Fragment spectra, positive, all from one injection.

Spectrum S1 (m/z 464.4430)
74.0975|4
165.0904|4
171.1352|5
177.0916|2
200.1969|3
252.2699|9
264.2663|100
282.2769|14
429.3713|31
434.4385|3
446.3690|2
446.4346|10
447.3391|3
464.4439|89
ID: [M+H-H2O]+ of Cer 18:1;O2/12:0, C30H59NO3 (rule-based lipid annotation). Double-bond positions are not determined. Elutes at 5.5 min.
Peak assignments: 165.0904 C10H13O2+; 264.2663 C18H34N+; 282.2769 C18H36NO+; 446.4346 C30H56NO+ loss of H2O; 464.4439 precursor

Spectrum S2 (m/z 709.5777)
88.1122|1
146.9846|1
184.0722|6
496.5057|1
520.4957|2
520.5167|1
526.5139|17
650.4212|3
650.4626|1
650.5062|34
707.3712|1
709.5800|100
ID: No confident match or formula. Elutes at 5.8 min.

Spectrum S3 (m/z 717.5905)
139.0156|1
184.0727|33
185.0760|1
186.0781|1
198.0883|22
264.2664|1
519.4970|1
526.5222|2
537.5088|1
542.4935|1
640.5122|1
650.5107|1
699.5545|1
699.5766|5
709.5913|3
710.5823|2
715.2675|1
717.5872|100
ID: Lipid: SM 35:1;O2 (C40H81N2O6P, [M+H]+). Elutes at 5.9 min.
Peak assignments: 139.0156 C3H8O4P+; 184.0727 C5H15NO4P+; 198.0883 C6H17NO4P+; 699.5766 C40H80N2O5P+ loss of H2O; 717.5872 precursor

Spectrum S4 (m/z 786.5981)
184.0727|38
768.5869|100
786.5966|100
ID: Composition C44H85NO8P+; not identified further. Likely class: Glycerophospholipids. Elutes at 5.6 min.
Peak assignments: 184.0727 C5H15NO4P+; 768.5869 C44H83NO7P+ loss of H2O; 786.5966 precursor

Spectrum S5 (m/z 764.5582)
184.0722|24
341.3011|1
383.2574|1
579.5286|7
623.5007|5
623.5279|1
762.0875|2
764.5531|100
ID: ether phosphatidylcholine; PC O-36:6; C44H78NO7P; [M+H]+. Only the total of carbons and double bonds is known. Elutes at 5.3 min.
Peak assignments: 184.0722 C5H15NO4P+; 764.5531 precursor

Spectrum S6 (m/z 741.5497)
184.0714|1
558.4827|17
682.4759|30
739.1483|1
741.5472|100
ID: Ion C39H79N2NaO7P+, likely [M+Na]+ of C39H79N2O7P; structure open. Likely class: Sphingolipids. Elutes at 5.7 min.
Peak assignments: 682.4759 C36H70NNaO7P+ loss of C3H9N; 741.5472 precursor

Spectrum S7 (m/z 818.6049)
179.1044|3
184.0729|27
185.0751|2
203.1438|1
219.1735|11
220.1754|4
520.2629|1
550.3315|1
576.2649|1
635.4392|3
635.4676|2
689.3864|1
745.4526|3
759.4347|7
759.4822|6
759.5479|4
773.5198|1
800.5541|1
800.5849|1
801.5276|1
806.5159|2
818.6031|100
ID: Lipid: PC O-40:7 (C48H84NO7P, [M+H]+). Only the total of carbons and double bonds is known. Elutes at 5.8 min.
Peak assignments: 184.0729 C5H15NO4P+; 203.1438 C14H19O+; 219.1735 C15H23O+; 635.4392 C37H64O6P+; 818.6031 precursor

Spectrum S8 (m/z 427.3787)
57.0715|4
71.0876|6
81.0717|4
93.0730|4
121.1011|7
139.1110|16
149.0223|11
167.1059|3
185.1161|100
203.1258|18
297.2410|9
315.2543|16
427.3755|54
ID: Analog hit: Di(2-ethylhexyl) adipate | CCCCC(CC)COC(=O)CCCCC(=O)OCC(CC)CCCC | [M+H]+ | delta +56.0626 | +C4H8. So [M+H]+ of C26H50O4. Treat the relationship as a lead only. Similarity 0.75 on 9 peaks. Elutes at 5.6 min.
Peak assignments: 167.1059 C10H15O2+; 185.1161 C10H17O3+; 203.1258 C10H19O4+; 297.2410 C18H33O3+; 427.3755 precursor

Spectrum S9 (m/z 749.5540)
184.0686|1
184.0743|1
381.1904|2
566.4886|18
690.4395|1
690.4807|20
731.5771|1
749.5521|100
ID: Ion C41H79N2NaO6P+, likely [M+Na]+ of C41H79N2O6P; structure open. Elutes at 5.8 min.
Peak assignments: 184.0743 C12H10NO+; 690.4807 C38H70NNaO6P+ loss of C3H9N; 749.5521 precursor

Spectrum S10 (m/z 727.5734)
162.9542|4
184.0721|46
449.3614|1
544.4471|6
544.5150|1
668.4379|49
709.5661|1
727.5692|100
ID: Level 3: SM 36:3;O2 | C41H79N2O6P | [M+H]+. Elutes at 5.6 min.
Peak assignments: 162.9542 C2N2O5P+; 184.0721 C5H15NO4P+; 544.4471 C31H63NO4P+; 727.5692 precursor

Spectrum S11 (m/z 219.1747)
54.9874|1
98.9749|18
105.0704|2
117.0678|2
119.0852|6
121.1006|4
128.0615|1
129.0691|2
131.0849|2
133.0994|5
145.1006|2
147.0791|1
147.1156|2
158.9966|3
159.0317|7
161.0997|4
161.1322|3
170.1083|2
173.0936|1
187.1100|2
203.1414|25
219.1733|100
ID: Composition C15H23O+; not identified further. Elutes at 5.3 min.
Candidates for C15H24O2 [M+H-H2O]+, with the chance of each: 3,5-Di-tert-butyl-4-hydroxybenzyl alcohol, CC(C)(C)c1cc(CO)cc(C(C)(C)C)c1O: 30%; something else: 70%
Peak assignments: 105.0704 C8H9+; 119.0852 C9H11+; 121.1006 C9H13+ loss of C6H10O; 131.0849 C10H11+ loss of C5H12O; 145.1006 C11H13+ loss of C4H10O; 147.0791 C10H11O+ loss of C5H12; 147.1156 C11H15+ loss of C4H8O; 161.1322 C12H17+ loss of C3H6O; 203.1414 C14H19O+ loss of CH4; 219.1733 precursor

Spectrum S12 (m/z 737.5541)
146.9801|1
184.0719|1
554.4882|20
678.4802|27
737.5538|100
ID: Ion C40H79N2NaO6P+, likely [M+Na]+ of C40H79N2O6P; structure open. Elutes at 5.7 min.
Peak assignments: 678.4802 C37H70NNaO6P+ loss of C3H9N; 737.5538 precursor

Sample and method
Species: Ovis aries
Material: plasma
Dose: medium
Treatment: gestational BPA
Data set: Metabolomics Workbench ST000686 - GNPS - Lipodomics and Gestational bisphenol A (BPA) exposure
